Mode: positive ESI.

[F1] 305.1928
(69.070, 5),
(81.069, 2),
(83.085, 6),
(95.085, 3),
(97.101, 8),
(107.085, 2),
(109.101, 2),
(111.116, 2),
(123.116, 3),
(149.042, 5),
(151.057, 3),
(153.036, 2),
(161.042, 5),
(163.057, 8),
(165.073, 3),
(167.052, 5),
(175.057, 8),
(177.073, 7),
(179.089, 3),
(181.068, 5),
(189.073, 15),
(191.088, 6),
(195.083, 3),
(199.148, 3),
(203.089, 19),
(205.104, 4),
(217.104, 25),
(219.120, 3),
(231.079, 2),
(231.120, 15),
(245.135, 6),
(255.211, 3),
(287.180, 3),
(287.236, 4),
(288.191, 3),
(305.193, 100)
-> Tentative composition C19H29OS+. Retention time: 18.9 min.
Peak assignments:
305.193 C19H29OS+ precursor
288.191 C19H28S+•
255.211 C19H27+ (H2OS lost)
245.135 C16H21S+ (C3H8O lost)
231.120 C15H19S+ (C4H10O lost)
219.120 C14H19S+ (C5H10O lost)
217.104 C14H17S+ (C5H12O lost)
205.104 C13H17S+ (C6H12O lost)
203.089 C13H15S+ (C6H14O lost)
199.148 C15H19+ (C4H10OS lost)
195.083 C11H15OS+ (C8H14 lost)
191.088 C12H15S+ (C7H14O lost)
189.073 C12H13S+ (C7H16O lost)
181.068 C10H13OS+ (C9H16 lost)
179.089 C11H15S+ (C8H14O lost)
177.073 C11H13S+ (C8H16O lost)
175.057 C11H11S+ (C8H18O lost)
167.052 C9H11OS+ (C10H18 lost)
165.073 C10H13S+ (C9H16O lost)
163.057 C10H11S+ (C9H18O lost)
161.042 C10H9S+ (C9H20O lost)
153.036 C8H9OS+ (C11H20 lost)
151.057 C9H11S+ (C10H18O lost)
149.042 C9H9S+ (C10H20O lost)
123.116 C9H15+ (C10H14OS lost)
111.116 C8H15+ (C11H14OS lost)
109.101 C8H13+ (C11H16OS lost)
107.085 C8H11+ (C11H18OS lost)
97.101 C7H13+
95.085 C7H11+
83.085 C6H11+
81.069 C6H9+
69.070 C5H9+

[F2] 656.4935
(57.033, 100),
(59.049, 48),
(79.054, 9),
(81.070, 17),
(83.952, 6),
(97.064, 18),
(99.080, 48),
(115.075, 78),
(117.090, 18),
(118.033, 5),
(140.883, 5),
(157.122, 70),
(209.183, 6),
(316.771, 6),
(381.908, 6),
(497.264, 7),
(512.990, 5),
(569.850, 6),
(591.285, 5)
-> C33H70NO11+; most likely C33H66O11 as [M+NH4]+. No structure assigned. Likely class: Organooxygen compounds. Retention time: 19.1 min.
Peak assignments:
157.122 C9H17O2+
117.090 C6H13O2+
115.075 C6H11O2+
99.080 C6H11O+
97.064 C6H9O+
81.070 C6H9+
79.054 C6H7+
59.049 C3H7O+
57.033 C3H5O+
Ranked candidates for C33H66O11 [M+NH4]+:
0.10 C=CCOCC(C)OCC(C)OCC(C)OCC(C)OCC(C)OCC(C)OCC(C)OCC(C)OCC(C)OCC(C)O (in silico)
0.08 C=CCOC(C)COC(C)COC(C)COC(C)COC(C)COC(C)COC(C)COC(C)COC(C)COC(C)CO (in silico)
0.03 CCC(C)(C)C(=O)OCC(C)OCC(C)OCC(C)OCC(C)OCC(C)OCC(C)OCC(C)OCC(C)OCC(C)O
0.03 C=CCOCCCOCCCOCCCOCCCOCCCOCCCOCCCOCCCOCCCOCC(C)O
0.76 other

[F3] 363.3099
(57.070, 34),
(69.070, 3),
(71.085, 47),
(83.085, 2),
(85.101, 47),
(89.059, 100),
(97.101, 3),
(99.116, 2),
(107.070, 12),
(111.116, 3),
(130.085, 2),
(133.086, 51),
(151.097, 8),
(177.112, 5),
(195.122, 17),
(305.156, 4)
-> C20H42O5, seen as [M+H]+. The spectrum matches 3,6,9,12-Tetraoxatetracosan-1-ol, CCCCCCCCCCCCOCCOCCOCCOCCO (MSI level 2). Chain isomers are possible. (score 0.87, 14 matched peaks). Retention time: 19.2 min.
Peak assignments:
195.122 C8H19O5+ (C12H24 lost)
151.097 C6H15O4+
111.116 C8H15+
107.070 C4H11O3+
99.116 C7H15+
97.101 C7H13+
85.101 C6H13+
83.085 C6H11+
71.085 C5H11+
69.070 C5H9+
57.070 C4H9+

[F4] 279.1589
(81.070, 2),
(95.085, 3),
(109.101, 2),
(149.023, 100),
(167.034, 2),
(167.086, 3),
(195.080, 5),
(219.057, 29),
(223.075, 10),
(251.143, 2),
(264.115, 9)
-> C16H23O4+; most likely C16H22O4 as [M+H]+. No structure assigned. Likely class: Benzene and substituted derivatives. Retention time: 19.2 min.
Peak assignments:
195.080 C14H11O+ (C2H12O3 lost)
149.023 C8H5O3+ (C8H18O lost)
Ranked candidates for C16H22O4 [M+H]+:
0.30 Octyl hydrogen phthalate, CCCCCCCCOC(=O)c1ccccc1C(=O)O
0.09 Dibutyl phthalate, CCCCOC(=O)c1ccccc1C(=O)OCCCC
0.09 Diisobutyl phthalate, CC(C)COC(=O)c1ccccc1C(=O)OCC(C)C
0.52 other

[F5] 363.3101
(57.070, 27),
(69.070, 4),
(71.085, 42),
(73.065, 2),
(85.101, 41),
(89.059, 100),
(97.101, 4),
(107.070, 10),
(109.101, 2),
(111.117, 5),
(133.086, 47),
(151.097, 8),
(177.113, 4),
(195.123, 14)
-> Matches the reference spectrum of 3,6,9,12-Tetraoxatetracosan-1-ol. Formula C20H42O5, ion [M+H]+, structure CCCCCCCCCCCCOCCOCCOCCOCCO. Branching and double-bond position are not determined by this spectrum. Retention time: 19.3 min.
Peak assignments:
195.123 C8H19O5+ (C12H24 lost)
151.097 C6H15O4+
111.117 C8H15+
107.070 C4H11O3+
97.101 C7H13+
85.101 C6H13+
73.065 C4H9O+
71.085 C5H11+
69.070 C5H9+
57.070 C4H9+

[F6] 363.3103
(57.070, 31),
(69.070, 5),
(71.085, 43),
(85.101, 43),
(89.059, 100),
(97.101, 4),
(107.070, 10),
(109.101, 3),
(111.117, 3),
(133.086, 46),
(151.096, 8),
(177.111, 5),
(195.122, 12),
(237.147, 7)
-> C20H42O5, [M+H]+: 3,6,9,12-Tetraoxatetracosan-1-ol or an isomer (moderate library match). CCCCCCCCCCCCOCCOCCOCCOCCO Chain isomers are possible. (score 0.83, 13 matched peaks). Retention time: 19.3 min.
Peak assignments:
195.122 C8H19O5+ (C12H24 lost)
151.096 C6H15O4+
111.117 C8H15+
107.070 C4H11O3+
97.101 C7H13+
85.101 C6H13+
71.085 C5H11+
69.070 C5H9+
57.070 C4H9+

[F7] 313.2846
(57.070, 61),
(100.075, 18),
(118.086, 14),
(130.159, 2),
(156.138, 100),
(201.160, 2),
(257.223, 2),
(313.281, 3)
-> C18H37N2O2+; most likely C18H36N2O2 as [M+H]+. No structure assigned. Likely class: Carboxylic acids and derivatives. Retention time: 19.4 min.
Peak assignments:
313.281 C18H37N2O2+ precursor
156.138 C9H18NO+ (C9H19NO lost)
118.086 C5H12NO2+ (C13H25N lost)
100.075 C5H10NO+
57.070 C4H9+
Ranked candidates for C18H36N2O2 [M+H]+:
0.10 N,N,N',N'-tetrabutyloxamide, CCCCN(CCCC)C(=O)C(=O)N(CCCC)CCCC
0.07 N,N,N',N'-tetrakis(2-methylpropyl)oxamide, CC(C)CN(CC(C)C)C(=O)C(=O)N(CC(C)C)CC(C)C
0.83 other

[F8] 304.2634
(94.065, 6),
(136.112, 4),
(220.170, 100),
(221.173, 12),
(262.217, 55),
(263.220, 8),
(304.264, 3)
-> C20H34NO+; most likely C20H33NO as [M+H]+. No structure assigned. Likely class: Benzene and substituted derivatives. Retention time: 19.4 min.
Peak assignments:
304.264 C20H34NO+ precursor
262.217 C17H28NO+ (C3H6 lost)
220.170 C14H22NO+ (C6H12 lost)
136.112 C9H14N+ (C11H20O lost)
94.065 C6H8N+
Ranked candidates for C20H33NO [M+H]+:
0.16 CCCCCCCC(=O)Nc1c(C(C)C)cccc1C(C)C (in silico)
0.84 other

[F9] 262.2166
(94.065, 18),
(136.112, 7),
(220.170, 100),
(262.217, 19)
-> C17H28NO+; most likely C17H27NO as [M+H]+. No structure assigned. Retention time: 19.4 min.
Peak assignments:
262.217 C17H28NO+ precursor
220.170 C14H22NO+ (C3H6 lost)
136.112 C9H14N+ (C8H14O lost)
94.065 C6H8N+ (C11H20O lost)
Ranked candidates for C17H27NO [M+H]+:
0.34 N-(4-propan-2-ylphenyl)octanamide, CCCCCCCC(=O)Nc1ccc(C(C)C)cc1
0.05 N-(2-propan-2-ylphenyl)octanamide, CCCCCCCC(=O)Nc1ccccc1C(C)C
0.61 other

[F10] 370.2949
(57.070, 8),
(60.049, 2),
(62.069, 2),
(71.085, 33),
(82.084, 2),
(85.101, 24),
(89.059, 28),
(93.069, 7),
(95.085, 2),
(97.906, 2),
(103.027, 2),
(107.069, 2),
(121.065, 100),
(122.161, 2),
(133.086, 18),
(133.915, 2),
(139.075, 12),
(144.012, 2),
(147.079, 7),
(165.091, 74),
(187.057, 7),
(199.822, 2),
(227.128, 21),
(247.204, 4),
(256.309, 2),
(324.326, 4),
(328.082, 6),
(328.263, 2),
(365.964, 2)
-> C21H40NO4+; most likely C21H36O4 as [M+NH4]+. No structure assigned. Likely class: Phenol ethers. Retention time: 19.5 min.
Peak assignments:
227.128 C12H19O4+ (C9H21N lost)
165.091 C10H13O2+
147.079 C10H11O+
139.075 C8H11O2+
121.065 C8H9O+
93.069 C7H9+
85.101 C6H13+
71.085 C5H11+
57.070 C4H9+
Ranked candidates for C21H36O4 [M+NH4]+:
0.29 CCCCCCC(C)(C)c1ccc(OCCOCCOCCO)cc1
0.71 other

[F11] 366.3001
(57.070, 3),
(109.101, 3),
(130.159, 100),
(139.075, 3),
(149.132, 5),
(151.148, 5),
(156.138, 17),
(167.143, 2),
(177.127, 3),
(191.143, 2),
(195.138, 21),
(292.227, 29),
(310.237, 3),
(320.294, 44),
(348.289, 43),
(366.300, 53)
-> C22H40NO3+; most likely C22H39NO3 as [M+H]+. No structure assigned. Retention time: 19.7 min.
Peak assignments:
366.300 C22H40NO3+ precursor
348.289 C22H38NO2+ (H2O lost)
320.294 C21H38NO+ (CH2O2 lost)
292.227 C18H30NO2+ (C4H10O lost)
195.138 C12H19O2+ (C10H21NO lost)
156.138 C9H18NO+
151.148 C11H19+
149.132 C11H17+
130.159 C8H20N+

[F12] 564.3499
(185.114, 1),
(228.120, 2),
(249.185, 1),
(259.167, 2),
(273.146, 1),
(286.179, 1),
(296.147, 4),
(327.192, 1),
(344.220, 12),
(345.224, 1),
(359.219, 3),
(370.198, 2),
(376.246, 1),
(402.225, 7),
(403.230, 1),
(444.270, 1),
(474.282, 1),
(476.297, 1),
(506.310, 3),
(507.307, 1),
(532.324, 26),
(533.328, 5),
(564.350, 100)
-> C29H51NNaO8+; most likely C29H51NO8 as [M+Na]+. No structure assigned. Retention time: 19.9 min.
Peak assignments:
564.350 C29H51NNaO8+ precursor
532.324 C28H47NNaO7+ (CH4O lost)
476.297 C25H43NNaO6+ (C4H8O2 lost)
402.225 C21H33NNaO5+ (C8H18O3 lost)
359.219 C20H32NaO4+
344.220 C19H31NNaO3+
259.167 C15H24NaO2+
249.185 C16H25O2+
228.120 C9H19NNaO4+
185.114 C8H18NaO3+

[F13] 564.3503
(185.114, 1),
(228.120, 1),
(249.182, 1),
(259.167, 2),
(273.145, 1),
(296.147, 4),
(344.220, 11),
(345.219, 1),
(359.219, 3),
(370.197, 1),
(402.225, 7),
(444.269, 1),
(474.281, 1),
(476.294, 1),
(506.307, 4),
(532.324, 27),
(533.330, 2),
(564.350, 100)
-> C29H51NNaO8+; most likely C29H51NO8 as [M+Na]+. No structure assigned. Retention time: 19.9 min.
Peak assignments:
564.350 C29H51NNaO8+ precursor
532.324 C28H47NNaO7+ (CH4O lost)
506.307 C26H45NNaO7+ (C3H6O lost)
402.225 C21H33NNaO5+ (C8H18O3 lost)
359.219 C20H32NaO4+
344.220 C19H31NNaO3+
296.147 C13H23NNaO5+
259.167 C15H24NaO2+
228.120 C9H19NNaO4+
185.114 C8H18NaO3+

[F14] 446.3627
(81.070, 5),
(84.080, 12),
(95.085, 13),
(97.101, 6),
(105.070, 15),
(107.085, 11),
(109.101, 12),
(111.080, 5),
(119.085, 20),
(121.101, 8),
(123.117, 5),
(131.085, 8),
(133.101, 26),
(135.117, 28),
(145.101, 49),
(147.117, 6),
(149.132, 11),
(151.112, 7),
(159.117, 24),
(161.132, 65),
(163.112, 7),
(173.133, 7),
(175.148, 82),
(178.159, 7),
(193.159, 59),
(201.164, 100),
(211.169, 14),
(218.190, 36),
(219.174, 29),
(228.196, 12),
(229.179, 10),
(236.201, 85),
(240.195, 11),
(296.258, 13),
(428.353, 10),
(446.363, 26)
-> The ion is C28H48NO3+. Retention time: 20.0 min.
Peak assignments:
446.363 C28H48NO3+ precursor
428.353 C28H46NO2+ (H2O lost)
296.258 C18H34NO2+ (C10H14O lost)
240.195 C14H26NO2+
236.201 C15H26NO+
229.179 C13H25O3+
228.196 C13H26NO2+
219.174 C15H23O+
218.190 C15H24N+
211.169 C13H23O2+
201.164 C15H21+
193.159 C13H21O+
178.159 C12H20N+
175.148 C13H19+
173.133 C13H17+
163.112 C11H15O+
161.132 C12H17+
159.117 C12H15+
151.112 C10H15O+
149.132 C11H17+
147.117 C11H15+
145.101 C11H13+
135.117 C10H15+
133.101 C10H13+
131.085 C10H11+
123.117 C9H15+
121.101 C9H13+
119.085 C9H11+
111.080 C7H11O+
109.101 C8H13+
107.085 C8H11+
105.070 C8H9+
97.101 C7H13+
95.085 C7H11+
84.080 C5H10N+
81.070 C6H9+

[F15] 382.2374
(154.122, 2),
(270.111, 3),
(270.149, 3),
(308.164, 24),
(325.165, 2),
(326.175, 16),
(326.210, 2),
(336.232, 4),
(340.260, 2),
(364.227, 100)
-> C24H32NO3+; most likely C24H31NO3 as [M+H]+. No structure assigned. Retention time: 20.3 min.
Peak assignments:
364.227 C24H30NO2+ (H2O lost)
336.232 C23H30NO+ (CH2O2 lost)
326.175 C20H24NO3+ (C4H8 lost)
308.164 C20H22NO2+ (C4H10O lost)
Ranked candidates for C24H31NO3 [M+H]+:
0.25 CC(C)=CC1CC(C)C2CCC(C)c3c2c1c(C)c1nc(CCC(=O)O)oc31
0.75 other

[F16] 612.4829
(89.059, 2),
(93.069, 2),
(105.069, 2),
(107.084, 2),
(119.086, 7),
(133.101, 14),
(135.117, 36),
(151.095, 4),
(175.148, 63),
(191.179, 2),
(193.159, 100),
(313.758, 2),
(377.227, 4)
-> Tentative composition C35H66NO7+. Retention time: 20.6 min.
Peak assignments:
193.159 C13H21O+
175.148 C13H19+
135.117 C10H15+
133.101 C10H13+
119.086 C9H11+

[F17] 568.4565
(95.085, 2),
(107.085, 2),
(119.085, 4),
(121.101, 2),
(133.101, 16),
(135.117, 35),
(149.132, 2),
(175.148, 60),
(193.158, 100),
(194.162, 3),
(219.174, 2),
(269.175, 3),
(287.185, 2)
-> C33H62NO6+; most likely C33H58O6 as [M+NH4]+. No structure assigned. Retention time: 20.7 min.
Peak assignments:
193.158 C13H21O+
175.148 C13H19+
135.117 C10H15+
133.101 C10H13+
119.085 C9H11+

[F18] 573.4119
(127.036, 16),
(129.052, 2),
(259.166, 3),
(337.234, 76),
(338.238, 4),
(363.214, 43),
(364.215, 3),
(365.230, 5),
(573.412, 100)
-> C33H58NaO6+; most likely C33H58O6 as [M+Na]+. No structure assigned. This ion alone may not settle the call. Retention time: 20.7 min.
Peak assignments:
573.412 C33H58NaO6+ precursor
365.230 C19H34NaO5+
363.214 C19H32NaO5+
337.234 C18H34NaO4+
127.036 C4H8NaO3+

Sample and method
Source given for the study: environmental samples
Acquired on: Q Exactive
Preparation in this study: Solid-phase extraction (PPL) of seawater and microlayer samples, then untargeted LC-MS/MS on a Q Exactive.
Setting: seaspray mesocosm
Material: filter
Extract: solid-phase extraction (PPL)
Study: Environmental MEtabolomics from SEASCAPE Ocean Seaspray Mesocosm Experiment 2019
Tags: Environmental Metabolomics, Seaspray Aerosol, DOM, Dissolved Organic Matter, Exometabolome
